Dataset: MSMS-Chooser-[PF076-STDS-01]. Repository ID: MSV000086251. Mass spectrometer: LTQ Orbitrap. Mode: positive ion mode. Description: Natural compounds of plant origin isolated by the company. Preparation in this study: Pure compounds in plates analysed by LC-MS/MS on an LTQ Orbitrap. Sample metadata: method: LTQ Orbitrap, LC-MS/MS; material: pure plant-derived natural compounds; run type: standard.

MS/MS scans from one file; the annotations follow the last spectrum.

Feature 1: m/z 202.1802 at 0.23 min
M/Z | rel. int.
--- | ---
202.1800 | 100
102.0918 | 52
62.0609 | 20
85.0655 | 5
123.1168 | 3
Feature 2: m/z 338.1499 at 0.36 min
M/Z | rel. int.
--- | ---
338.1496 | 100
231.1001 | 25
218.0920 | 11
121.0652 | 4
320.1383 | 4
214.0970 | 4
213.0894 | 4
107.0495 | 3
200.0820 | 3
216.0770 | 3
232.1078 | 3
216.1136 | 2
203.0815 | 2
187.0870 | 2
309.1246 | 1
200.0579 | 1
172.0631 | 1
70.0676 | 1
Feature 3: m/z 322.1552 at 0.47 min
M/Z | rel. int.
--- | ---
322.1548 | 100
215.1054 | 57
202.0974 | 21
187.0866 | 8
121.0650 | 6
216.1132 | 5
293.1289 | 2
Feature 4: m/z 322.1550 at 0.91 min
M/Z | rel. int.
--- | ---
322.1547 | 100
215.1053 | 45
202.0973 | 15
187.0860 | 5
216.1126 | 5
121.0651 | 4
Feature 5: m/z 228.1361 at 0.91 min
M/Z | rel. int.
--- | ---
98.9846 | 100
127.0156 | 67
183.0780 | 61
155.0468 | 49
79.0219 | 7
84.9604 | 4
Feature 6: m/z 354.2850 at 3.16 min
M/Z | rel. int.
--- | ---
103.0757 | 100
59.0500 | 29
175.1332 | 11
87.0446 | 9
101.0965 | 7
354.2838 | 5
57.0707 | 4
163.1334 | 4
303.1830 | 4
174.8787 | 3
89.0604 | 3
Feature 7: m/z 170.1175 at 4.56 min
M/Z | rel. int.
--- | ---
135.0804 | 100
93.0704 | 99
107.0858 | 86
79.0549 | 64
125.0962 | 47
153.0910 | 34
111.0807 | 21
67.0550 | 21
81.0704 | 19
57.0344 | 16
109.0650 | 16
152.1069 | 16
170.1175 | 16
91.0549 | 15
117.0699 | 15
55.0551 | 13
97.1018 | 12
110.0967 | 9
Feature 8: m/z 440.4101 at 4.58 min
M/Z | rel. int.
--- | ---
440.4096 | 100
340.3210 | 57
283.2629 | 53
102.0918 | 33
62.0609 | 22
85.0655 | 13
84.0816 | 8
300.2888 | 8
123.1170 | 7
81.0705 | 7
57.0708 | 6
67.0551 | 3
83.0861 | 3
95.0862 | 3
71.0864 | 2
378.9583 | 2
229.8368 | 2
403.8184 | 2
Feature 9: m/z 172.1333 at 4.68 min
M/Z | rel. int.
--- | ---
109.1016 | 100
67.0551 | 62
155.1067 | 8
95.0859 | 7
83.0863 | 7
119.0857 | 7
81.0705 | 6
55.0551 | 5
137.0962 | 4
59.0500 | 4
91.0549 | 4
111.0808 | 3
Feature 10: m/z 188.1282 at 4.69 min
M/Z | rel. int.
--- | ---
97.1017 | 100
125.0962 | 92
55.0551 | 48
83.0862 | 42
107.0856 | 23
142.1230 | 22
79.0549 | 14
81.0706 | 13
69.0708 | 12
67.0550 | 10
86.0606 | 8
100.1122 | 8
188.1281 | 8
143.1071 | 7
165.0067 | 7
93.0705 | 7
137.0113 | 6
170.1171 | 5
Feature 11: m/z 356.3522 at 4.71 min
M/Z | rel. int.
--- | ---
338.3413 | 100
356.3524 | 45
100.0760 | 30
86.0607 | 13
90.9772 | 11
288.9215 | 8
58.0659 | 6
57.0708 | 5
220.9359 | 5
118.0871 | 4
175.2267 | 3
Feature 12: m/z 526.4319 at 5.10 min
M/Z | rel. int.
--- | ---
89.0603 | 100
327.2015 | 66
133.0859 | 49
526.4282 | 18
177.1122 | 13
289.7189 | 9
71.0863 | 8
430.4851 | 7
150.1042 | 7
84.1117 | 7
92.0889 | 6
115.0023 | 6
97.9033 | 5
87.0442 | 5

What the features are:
1 (202.1802): Neutral formula C11H23NO2 ([M+H]+); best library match 4-Hydroxy-1-(2-hydroxyethyl)-2,2,6,6-tetramethylpiperidine, SMILES CC1(C)CC(O)CC(C)(C)N1CCO.
Peak formulas, by exact mass: 202.1800 = C11H24NO2+ (precursor); 123.1168 = C9H15+ (C2H9NO2 lost); 102.0918 = C5H12NO+; 85.0655 = C5H9O+; 62.0609 = C2H8NO+
2 (338.1499): Likely formula C19H19N3O3 ([M+H]+, ion C19H20N3O3+).
Ranked candidates for C19H19N3O3 [M+H]+: 0.11 CN1CC(O)C2=CN=C3C(=O)C(NCCc4ccc(O)cc4)=CC1=C23 (in silico); 0.05 Cn1cc2c3c1C(=O)C(NCCc1ccc(O)cc1)=CC3=NCC2O (in silico); 0.84 other
Peak formulas, by exact mass: 338.1496 = C19H20N3O3+ (precursor); 320.1383 = C19H18N3O2+ (H2O lost); 309.1246 = C18H17N2O3+ (CH3N lost); 232.1078 = C12H14N3O2+; 231.1001 = C12H13N3O2+•; 218.0920 = C11H12N3O2+; 216.1136 = C12H14N3O+; 216.0770 = C11H10N3O2+; 214.0970 = C12H12N3O+; 213.0894 = C12H11N3O+•; 203.0815 = C11H11N2O2+; 200.0820 = C11H10N3O+; 187.0870 = C11H11N2O+; 121.0652 = C8H9O+; 107.0495 = C7H7O+
3 (322.1552): Likely formula C19H19N3O2 ([M+H]+, ion C19H20N3O2+).
Ranked candidates for C19H19N3O2 [M+H]+: 0.27 CN1CCC2=CN=C3C(=O)C(NCCc4ccc(O)cc4)=CC1=C23; 0.21 Makaluvamine K, Cn1cc2c3c1C(=O)C(NCCc1ccc(O)cc1)=CC3=NCC2; 0.52 other
Peak formulas, by exact mass: 322.1548 = C19H20N3O2+ (precursor); 216.1132 = C12H14N3O+; 215.1054 = C12H13N3O+•; 202.0974 = C11H12N3O+; 187.0866 = C11H11N2O+; 121.0650 = C8H9O+
4 (322.1550): Likely formula C19H19N3O2 ([M+H]+, ion C19H20N3O2+).
Ranked candidates for C19H19N3O2 [M+H]+: 0.27 CN1CCC2=CN=C3C(=O)C(NCCc4ccc(O)cc4)=CC1=C23; 0.21 Makaluvamine K, Cn1cc2c3c1C(=O)C(NCCc1ccc(O)cc1)=CC3=NCC2; 0.52 other
Peak formulas, by exact mass: 322.1547 = C19H20N3O2+ (precursor); 216.1126 = C12H14N3O+; 215.1053 = C12H13N3O+•; 202.0973 = C11H12N3O+; 187.0860 = C11H11N2O+; 121.0651 = C8H9O+
5 (228.1361): Likely formula C8H19O4P ([M+NH4]+, ion C8H23NO4P+).
Ranked candidates for C8H19O4P [M+NH4]+: 0.40 butyl diethyl phosphate, CCCCOP(=O)(OCC)OCC; 0.03 diethyl 2-methylpropyl phosphate, CCOP(=O)(OCC)OCC(C)C; 0.57 other
Peak formulas, by exact mass: 183.0780 = C6H16O4P+ (C2H7N lost); 155.0468 = C4H12O4P+ (C4H11N lost); 127.0156 = C2H8O4P+; 98.9846 = H4O4P+
6 (354.2850): Likely formula C17H36O6 ([M+NH4]+, ion C17H40NO6+). Class: Organooxygen compounds.
Ranked candidates for C17H36O6 [M+NH4]+: 0.42 CCCCOCCOCCOCOCCOCCOCCCC; 0.58 other
Peak formulas, by exact mass: 354.2838 = C17H40NO6+ (precursor); 175.1332 = C9H19O3+; 103.0757 = C5H11O2+; 101.0965 = C6H13O+; 87.0446 = C4H7O2+; 59.0500 = C3H7O+; 57.0707 = C4H9+
7 (170.1175): The ion is C9H16NO2+.
Peak formulas, by exact mass: 170.1175 = C9H16NO2+ (precursor); 153.0910 = C9H13O2+ (NH3 lost); 152.1069 = C9H14NO+ (H2O lost); 135.0804 = C9H11O+ (H2O + NH3 lost); 125.0962 = C8H13O+ (CH3NO lost); 117.0699 = C9H9+ (2 H2O + NH3 lost); 111.0807 = C7H11O+ (C2H5NO lost); 110.0967 = C7H12N+ (C2H4O2 lost); 109.0650 = C7H9O+ (C2H7NO lost); 107.0858 = C8H11+ (CH5NO2 lost); 97.1018 = C7H13+ (C2H3NO2 lost); 93.0704 = C7H9+ (C2H7NO2 lost); 91.0549 = C7H7+ (C2H9NO2 lost); 81.0704 = C6H9+ (C3H7NO2 lost); 79.0549 = C6H7+ (C3H9NO2 lost); 67.0550 = C5H7+; 57.0344 = C3H5O+; 55.0551 = C4H7+
8 (440.4101): Likely formula C27H53NO3 ([M+H]+, ion C27H54NO3+). Class: Fatty Acyls.
Ranked candidates for C27H53NO3 [M+H]+: 0.20 CCCCCCCCCCCCCCCC(=O)OCCN1C(C)(C)CC(O)CC1(C)C (in silico); 0.80 other
Peak formulas, by exact mass: 440.4096 = C27H54NO3+ (precursor); 340.3210 = C21H42NO2+; 300.2888 = C18H38NO2+; 283.2629 = C18H35O2+; 123.1170 = C9H15+; 102.0918 = C5H12NO+; 95.0862 = C7H11+; 85.0655 = C5H9O+; 84.0816 = C5H10N+; 83.0861 = C6H11+; 81.0705 = C6H9+; 67.0551 = C5H7+; 62.0609 = C2H8NO+; 57.0708 = C4H9+
9 (172.1333): The ion is C9H18NO2+.
Peak formulas, by exact mass: 155.1067 = C9H15O2+ (NH3 lost); 137.0962 = C9H13O+ (H2O + NH3 lost); 119.0857 = C9H11+ (2 H2O + NH3 lost); 109.1016 = C8H13+ (CH5NO2 lost); 95.0859 = C7H11+ (C2H7NO2 lost); 83.0863 = C6H11+ (C3H7NO2 lost); 81.0705 = C6H9+ (C3H9NO2 lost); 67.0551 = C5H7+; 59.0500 = C3H7O+; 55.0551 = C4H7+
10 (188.1282): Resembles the [M+H]+ spectrum of Azelaic acid (O=C(O)CCCCCCCC(=O)O, m/z 189.1121); the precursor differs by +HN -O. Likely C9H17NO3, observed as [M+H]+. Reads as O replaced by NH (such as acid to amide). Treat the relationship as a lead only.
Peak formulas, by exact mass: 188.1281 = C9H18NO3+ (precursor); 170.1171 = C9H16NO2+ (H2O lost); 143.1071 = C8H15O2+ (CH3NO lost); 142.1230 = C8H16NO+ (CH2O2 lost); 125.0962 = C8H13O+ (CH5NO2 lost); 107.0856 = C8H11+ (CH7NO3 lost); 100.1122 = C6H14N+ (C3H4O3 lost); 97.1017 = C7H13+ (C2H5NO3 lost); 93.0705 = C7H9+ (C2H9NO3 lost); 86.0606 = C4H8NO+; 83.0862 = C6H11+; 81.0706 = C6H9+; 79.0549 = C6H7+; 69.0708 = C5H9+; 67.0550 = C5H7+; 55.0551 = C4H7+
11 (356.3522): Likely formula C22H45NO2 ([M+H]+, ion C22H46NO2+).
Peak formulas, by exact mass: 356.3524 = C22H46NO2+ (precursor); 338.3413 = C22H44NO+ (H2O lost); 118.0871 = C5H12NO2+; 100.0760 = C5H10NO+; 86.0607 = C4H8NO+; 58.0659 = C3H8N+; 57.0708 = C4H9+
12 (526.4319): Likely formula C27H56O8 ([M+NH4]+, ion C27H60NO8+). Class: Organooxygen compounds.
Ranked candidates for C27H56O8 [M+NH4]+: 0.19 CCCCCCCCCCCCCOCCOCCOCCOCCOCCOCCOCCO; 0.10 CCCCCCCCCCCC(C)OCCOCCOCCOCCOCCOCCOCCO (in silico); 0.71 other
Peak formulas, by exact mass: 526.4282 = C27H60NO8+ (precursor); 327.2015 = C14H31O8+; 115.0023 = C4H3O4+; 87.0442 = C4H7O2+; 71.0863 = C5H11+
